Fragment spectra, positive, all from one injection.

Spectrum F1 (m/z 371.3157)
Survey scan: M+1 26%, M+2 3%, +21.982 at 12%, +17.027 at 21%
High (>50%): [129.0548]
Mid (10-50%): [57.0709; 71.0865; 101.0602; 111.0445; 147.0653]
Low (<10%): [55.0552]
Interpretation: C22H42O4, seen as [M+H]+. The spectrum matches Di(2-ethylhexyl) adipate, O(CC(CC)CCCC)C(=O)CCCCC(=O)OCC(CC)CCCC (MSI level 2). Retention 9 s. Energy setting: 30.
Fragment ions: 55.0552 = C4H7+ | 57.0709 = C4H9+ from *CCCC | 71.0865 = C5H11+ | 101.0602 = C5H9O2+ | 111.0445 = C6H7O2+ | 129.0548 = C6H9O3+ | 147.0653 = C6H11O4+

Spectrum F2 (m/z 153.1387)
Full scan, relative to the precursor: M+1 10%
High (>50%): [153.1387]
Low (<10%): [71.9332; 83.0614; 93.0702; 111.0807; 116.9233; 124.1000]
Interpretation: Ion formula C9H17N2+; adduct and structure open. Retention 10 s. Energy setting: 30.
Fragment ions: 83.0614 = C4H7N2+ (C5H10 lost) | 93.0702 = C7H9+ (C2H8N2 lost) | 153.1387 = C9H17N2+ (precursor)

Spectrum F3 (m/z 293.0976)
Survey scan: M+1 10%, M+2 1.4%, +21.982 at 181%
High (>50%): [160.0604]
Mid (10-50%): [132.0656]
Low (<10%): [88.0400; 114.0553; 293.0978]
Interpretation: Level 2: EDTA | C10H16N2O8 | [M+H]+ | O=C(O)CN(CCN(CC(=O)O)CC(=O)O)CC(=O)O Regioisomers cannot be ruled out by MS2. Compound class: Carboxylic acids and derivatives. Retention 12 s. Energy setting: 30.
Fragment ions: 88.0400 = C3H6NO2+ | 114.0553 = C5H8NO2+ | 132.0656 = C5H10NO3+ | 160.0604 = C6H10NO4+ from *CCN(CC(=O)O)CC(=O)O | 293.0978 = C10H17N2O8+ (precursor)

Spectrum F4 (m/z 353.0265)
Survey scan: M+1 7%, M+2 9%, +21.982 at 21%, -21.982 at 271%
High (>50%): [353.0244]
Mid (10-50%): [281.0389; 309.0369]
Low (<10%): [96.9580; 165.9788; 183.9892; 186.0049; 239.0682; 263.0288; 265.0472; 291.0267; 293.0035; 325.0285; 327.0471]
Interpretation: Not annotated. Retention 12 s. Energy setting: 30.

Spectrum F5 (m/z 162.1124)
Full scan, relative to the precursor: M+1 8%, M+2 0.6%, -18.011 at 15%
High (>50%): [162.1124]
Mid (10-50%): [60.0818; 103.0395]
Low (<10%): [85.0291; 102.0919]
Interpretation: Ion formula C7H16NO3+; adduct and structure open. Retention 13 s. Energy setting: 30.
Fragment ions: 60.0818 = C3H10N+ | 85.0291 = C4H5O2+ (C3H11NO lost) | 102.0919 = C5H12NO+ (C2H4O2 lost) | 103.0395 = C4H7O3+ (C3H9N lost) | 162.1124 = C7H16NO3+ (precursor)

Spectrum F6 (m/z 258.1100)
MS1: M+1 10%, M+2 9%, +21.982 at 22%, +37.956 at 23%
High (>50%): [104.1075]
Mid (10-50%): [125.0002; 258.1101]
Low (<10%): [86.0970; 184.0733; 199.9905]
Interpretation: Glycero-3-phosphocholine, C8H21NO6P, [M]+, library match (level 2). SMILES C[N+](C)(C)CCOP(=O)(O)OCC(O)CO. Retention 13 s. Energy setting: 30.
Fragment ions: 86.0970 = C5H12N+ | 104.1075 = C5H14NO+ | 125.0002 = C2H6O4P+ | 258.1101 = C8H21NO6P+ (precursor)

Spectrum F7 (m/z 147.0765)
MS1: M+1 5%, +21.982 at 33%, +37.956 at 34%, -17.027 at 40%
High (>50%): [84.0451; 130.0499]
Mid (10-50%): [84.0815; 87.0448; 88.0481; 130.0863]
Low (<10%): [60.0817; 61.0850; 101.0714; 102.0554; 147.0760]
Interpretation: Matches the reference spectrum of Glutamine. Formula C5H10N2O3, ion [M+H]+, structure N=C(O)CCC(N)C(=O)O. A positional isomer or stereoisomer could give the same spectrum. Retention 14 s. Energy setting: 30.
Fragment ions: 84.0451 = C4H6NO+ (CH5NO2 lost) | 101.0714 = C4H9N2O+ (CH2O2 lost) | 102.0554 = C4H8NO2+ (CH3NO lost) | 130.0499 = C5H8NO3+ (NH3 lost) | 147.0760 = C5H11N2O3+ (precursor)

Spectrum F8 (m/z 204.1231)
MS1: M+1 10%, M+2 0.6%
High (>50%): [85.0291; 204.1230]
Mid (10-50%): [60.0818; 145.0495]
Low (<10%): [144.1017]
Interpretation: Ion formula C9H18NO4+; adduct and structure open. Likely class: Carboxylic acids and derivatives. Retention 15 s. Energy setting: 30.
Fragment ions: 60.0818 = C3H10N+ | 85.0291 = C4H5O2+ | 145.0495 = C6H9O4+ (C3H9N lost) | 204.1230 = C9H18NO4+ (precursor)

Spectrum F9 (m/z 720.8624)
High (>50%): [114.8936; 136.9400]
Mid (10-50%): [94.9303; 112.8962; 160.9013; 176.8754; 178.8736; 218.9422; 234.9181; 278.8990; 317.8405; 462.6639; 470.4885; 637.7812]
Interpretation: No annotation. Retention 18 s. Energy setting: 30.

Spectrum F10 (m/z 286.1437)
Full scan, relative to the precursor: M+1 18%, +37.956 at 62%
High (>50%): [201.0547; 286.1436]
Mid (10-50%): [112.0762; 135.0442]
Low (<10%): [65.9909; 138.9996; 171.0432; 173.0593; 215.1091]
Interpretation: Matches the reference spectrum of Piperine. Formula C17H19NO3, ion [M+H]+, structure O=C(C=CC=Cc1ccc2c(c1)OCO2)N1CCCCC1. No standard was run, so an isomer is possible. Retention 29 s. Energy setting: 30.
Fragment ions: 112.0762 = C6H10NO+ from *C(=O)N1CCCCC1 | 135.0442 = C8H7O2+ | 286.1436 = C17H20NO3+ (precursor)

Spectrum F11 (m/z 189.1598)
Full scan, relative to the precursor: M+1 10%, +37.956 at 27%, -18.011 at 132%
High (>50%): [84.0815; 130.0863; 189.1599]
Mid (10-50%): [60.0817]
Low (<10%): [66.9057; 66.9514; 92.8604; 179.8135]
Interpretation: Ion formula C9H21N2O2+; adduct and structure open. Likely class: Carboxylic acids and derivatives. Retention 29 s. Energy setting: 30.
Fragment ions: 60.0817 = C3H10N+ | 84.0815 = C5H10N+ | 130.0863 = C6H12NO2+ (C3H9N lost) | 189.1599 = C9H21N2O2+ (precursor)

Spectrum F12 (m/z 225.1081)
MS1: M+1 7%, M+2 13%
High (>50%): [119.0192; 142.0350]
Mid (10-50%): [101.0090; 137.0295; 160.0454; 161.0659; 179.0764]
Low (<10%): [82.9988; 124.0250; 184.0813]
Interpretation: No annotation. Retention 30 s. Energy setting: 30.

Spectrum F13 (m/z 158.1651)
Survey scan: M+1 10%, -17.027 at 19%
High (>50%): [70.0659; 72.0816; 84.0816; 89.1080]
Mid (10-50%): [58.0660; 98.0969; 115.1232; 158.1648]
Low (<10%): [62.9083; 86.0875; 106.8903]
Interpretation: Ion C8H20N3+, likely [M+H]+ of C8H19N3; structure open. Likely class: Organonitrogen compounds. Retention 38 s. Energy setting: 30.
Fragment ions: 58.0660 = C3H8N+ | 70.0659 = C4H8N+ (C4H12N2 lost) | 72.0816 = C4H10N+ (C4H10N2 lost) | 84.0816 = C5H10N+ (C3H10N2 lost) | 89.1080 = C4H13N2+ (C4H7N lost) | 98.0969 = C6H12N+ (C2H8N2 lost) | 115.1232 = C6H15N2+ (C2H5N lost) | 158.1648 = C8H20N3+ (precursor)
Structure candidates for C8H19N3 [M+H]+, most likely first: NCC=CCNCCCCN (in silico), p=15% | CNCCCNCC=CCN (in silico), p=3% | other, p=82%

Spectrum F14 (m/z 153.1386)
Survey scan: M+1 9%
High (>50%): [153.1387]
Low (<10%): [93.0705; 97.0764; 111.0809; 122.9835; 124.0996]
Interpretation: Ion formula C9H17N2+; adduct and structure open. Retention 42 s. Energy setting: 30.
Fragment ions: 93.0705 = C7H9+ (C2H8N2 lost) | 97.0764 = C5H9N2+ (C4H8 lost) | 153.1387 = C9H17N2+ (precursor)

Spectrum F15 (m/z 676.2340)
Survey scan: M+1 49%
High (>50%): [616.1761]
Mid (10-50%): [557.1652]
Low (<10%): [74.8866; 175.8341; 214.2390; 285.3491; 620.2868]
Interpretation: No annotation. Retention 43 s. Energy setting: 30.

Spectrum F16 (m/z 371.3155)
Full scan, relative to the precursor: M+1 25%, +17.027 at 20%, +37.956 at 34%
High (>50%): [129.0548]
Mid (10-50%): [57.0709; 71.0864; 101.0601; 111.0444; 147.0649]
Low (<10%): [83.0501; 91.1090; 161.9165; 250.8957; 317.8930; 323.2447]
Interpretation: [M+H]+, C22H42O4, CCCCC(CC)COC(=O)CCCCC(=O)OCC(CC)CCCC, Di(2-ethylhexyl) adipate [level 2]. Retention 44 s. Energy setting: 30.
Fragment ions: 57.0709 = C4H9+ from *CCCC | 71.0864 = C5H11+ | 83.0501 = C5H7O+ | 101.0601 = C5H9O2+ | 111.0444 = C6H7O2+ | 129.0548 = C6H9O3+

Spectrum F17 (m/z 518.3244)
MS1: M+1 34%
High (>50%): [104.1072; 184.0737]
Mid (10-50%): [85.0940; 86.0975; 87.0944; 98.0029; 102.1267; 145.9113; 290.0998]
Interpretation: Level 3: LPC 18:3 | C26H48NO7P | [M+H]+. The chain is known only by its carbons and double bonds. Retention 59 s. Energy setting: 30.
Fragment ions: 86.0975 = C5H12N+ | 104.1072 = C5H14NO+ | 184.0737 = C5H15NO4P+

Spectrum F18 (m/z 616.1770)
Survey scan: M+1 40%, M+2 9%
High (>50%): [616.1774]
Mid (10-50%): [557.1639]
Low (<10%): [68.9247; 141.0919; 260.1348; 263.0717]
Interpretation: No confident match or formula. Retention 60 s. Energy setting: 30.

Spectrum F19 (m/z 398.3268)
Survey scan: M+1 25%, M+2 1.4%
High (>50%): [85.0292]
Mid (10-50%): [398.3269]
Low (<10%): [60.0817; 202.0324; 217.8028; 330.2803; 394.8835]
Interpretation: Ion formula C23H44NO4+; adduct and structure open. Likely class: Fatty Acyls. Retention 60 s. Energy setting: 30.
Fragment ions: 60.0817 = C3H10N+ | 85.0292 = C4H5O2+ | 330.2803 = C22H36NO+ (CH8O3 lost) | 398.3269 = C23H44NO4+ (precursor)

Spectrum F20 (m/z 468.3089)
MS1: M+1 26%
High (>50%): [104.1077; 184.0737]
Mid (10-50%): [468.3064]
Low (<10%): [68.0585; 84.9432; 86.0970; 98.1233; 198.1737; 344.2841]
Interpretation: Level 3: LPC 14:0 | C22H46NO7P | [M+H]+. Retention 62 s. Energy setting: 30.
Fragment ions: 86.0970 = C5H12N+ | 104.1077 = C5H14NO+ | 184.0737 = C5H15NO4P+ | 468.3064 = C22H47NO7P+ (precursor)

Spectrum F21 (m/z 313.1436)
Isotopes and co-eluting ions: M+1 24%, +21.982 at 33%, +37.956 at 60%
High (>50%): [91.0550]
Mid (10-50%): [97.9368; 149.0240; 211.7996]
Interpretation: [M+H]+ of C19H20O4: Benzyl butyl phthalate, CCCCOC(=O)c1ccccc1C(=O)OCc1ccccc1, or an isomer much like it. Retention 64 s. Energy setting: 30.
Fragment ions: 91.0550 = C7H7+ | 149.0240 = C8H5O3+
Structure candidates for C19H20O4 [M+H]+, most likely first: Benzyl butyl phthalate, CCCCOC(=O)c1ccccc1C(=O)OCc1ccccc1, p=93% | other, p=7%

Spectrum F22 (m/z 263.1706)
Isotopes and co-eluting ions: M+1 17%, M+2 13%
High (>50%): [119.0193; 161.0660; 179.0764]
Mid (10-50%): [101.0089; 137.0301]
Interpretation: Not annotated. Retention 65 s. Energy setting: 30.

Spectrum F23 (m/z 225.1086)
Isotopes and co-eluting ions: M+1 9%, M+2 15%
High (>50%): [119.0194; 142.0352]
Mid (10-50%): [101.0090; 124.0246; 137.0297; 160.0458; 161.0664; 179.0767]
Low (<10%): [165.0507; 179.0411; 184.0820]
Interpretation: Not annotated. Retention 66 s. Energy setting: 30.

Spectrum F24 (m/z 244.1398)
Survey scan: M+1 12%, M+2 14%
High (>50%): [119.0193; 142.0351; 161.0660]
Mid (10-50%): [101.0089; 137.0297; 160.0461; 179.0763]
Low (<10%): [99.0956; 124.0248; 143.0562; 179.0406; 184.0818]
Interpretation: No annotation. Retention 69 s. Energy setting: 30.

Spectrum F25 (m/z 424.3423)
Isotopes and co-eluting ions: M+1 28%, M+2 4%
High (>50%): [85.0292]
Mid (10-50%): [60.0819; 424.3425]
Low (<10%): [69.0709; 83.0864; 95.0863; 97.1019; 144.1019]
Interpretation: Ion formula C25H46NO4+; adduct and structure open. Likely class: Fatty Acyls. Retention 69 s. Energy setting: 30.
Fragment ions: 60.0819 = C3H10N+ | 69.0709 = C5H9+ | 83.0864 = C6H11+ | 85.0292 = C4H5O2+ | 424.3425 = C25H46NO4+ (precursor)

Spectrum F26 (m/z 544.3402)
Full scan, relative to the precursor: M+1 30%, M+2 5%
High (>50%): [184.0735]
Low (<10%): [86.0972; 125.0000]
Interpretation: Level 3: LPC 20:4 | C28H50NO7P | [M+H]+. Retention 69 s. Energy setting: 30.
Fragment ions: 86.0972 = C5H12N+ | 184.0735 = C5H15NO4P+

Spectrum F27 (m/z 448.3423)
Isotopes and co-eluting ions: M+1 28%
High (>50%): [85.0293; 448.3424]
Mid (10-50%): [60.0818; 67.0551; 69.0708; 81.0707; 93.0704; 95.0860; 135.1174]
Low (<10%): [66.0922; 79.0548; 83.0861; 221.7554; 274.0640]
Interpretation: C27H45NO4, seen as [M+H]+: CAR 20:4. (acylcarnitine). Retention 69 s. Energy setting: 30.
Fragment ions: 60.0818 = C3H10N+ | 67.0551 = C5H7+ | 69.0708 = C5H9+ | 79.0548 = C6H7+ | 81.0707 = C6H9+ | 83.0861 = C6H11+ | 85.0293 = C4H5O2+ | 93.0704 = C7H9+ | 95.0860 = C7H11+ | 135.1174 = C10H15+ | 448.3424 = C27H46NO4+ (precursor)

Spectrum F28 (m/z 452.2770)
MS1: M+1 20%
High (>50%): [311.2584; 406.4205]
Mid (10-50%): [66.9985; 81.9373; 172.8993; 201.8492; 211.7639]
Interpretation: lysophosphatidylethanolamine; LPE 16:1; C21H42NO7P; [M+H]+. Double-bond position and branching are not determined. Retention 71 s. Energy setting: 30.

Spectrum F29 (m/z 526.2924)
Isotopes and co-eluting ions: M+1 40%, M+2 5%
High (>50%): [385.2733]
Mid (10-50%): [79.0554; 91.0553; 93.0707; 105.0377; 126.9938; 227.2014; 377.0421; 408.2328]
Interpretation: Lipid: LPE 22:6 (C27H44NO7P, [M+H]+). Double-bond position and branching are not determined. Retention 72 s. Energy setting: 30.
Fragment ions: 79.0554 = C6H7+ | 91.0553 = C7H7+ | 93.0707 = C7H9+ | 227.2014 = C14H27O2+ | 408.2328 = C22H35NO4P+

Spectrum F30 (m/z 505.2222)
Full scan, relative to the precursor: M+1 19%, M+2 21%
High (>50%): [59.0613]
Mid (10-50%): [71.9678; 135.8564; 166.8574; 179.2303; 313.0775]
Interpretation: Unassigned. Retention 75 s. Energy setting: 30.

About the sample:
Sample origin: Homo sapiens
Acquired on: Thermo Q Exactive Orbitrap
Extract: methanol
Method: reversed-phase C18, positive mode
Material: whole blood
Clinical group: healthy control
Sample: disease state: Healthy control; sample source: Whole blood
Project: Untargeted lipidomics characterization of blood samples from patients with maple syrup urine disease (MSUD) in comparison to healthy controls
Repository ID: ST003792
